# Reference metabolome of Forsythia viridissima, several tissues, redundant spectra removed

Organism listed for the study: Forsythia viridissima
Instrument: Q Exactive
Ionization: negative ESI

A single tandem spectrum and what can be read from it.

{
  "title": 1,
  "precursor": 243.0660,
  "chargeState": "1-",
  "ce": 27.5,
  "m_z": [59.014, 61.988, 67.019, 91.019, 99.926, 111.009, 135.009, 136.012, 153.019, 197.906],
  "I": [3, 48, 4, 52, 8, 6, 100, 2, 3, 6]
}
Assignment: Ion formula C14H11O4-; adduct and structure open.
Annotated peaks: 111.009 C5H3O3- (C9H8O lost)
